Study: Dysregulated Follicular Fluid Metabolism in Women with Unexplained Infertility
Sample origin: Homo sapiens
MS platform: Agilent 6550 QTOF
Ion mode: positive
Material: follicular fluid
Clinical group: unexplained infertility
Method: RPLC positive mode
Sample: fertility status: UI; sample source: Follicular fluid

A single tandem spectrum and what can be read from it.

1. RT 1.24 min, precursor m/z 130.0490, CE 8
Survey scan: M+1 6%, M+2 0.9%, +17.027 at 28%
(102.0548) 15 <C4H8NO2+>; (112.9678) 1; (113.9588) 5; (117.0574) 2; (130.0491) 100 <C5H8NO3+ precursor>
Annotation: Ion formula C5H8NO3+; adduct and structure open.
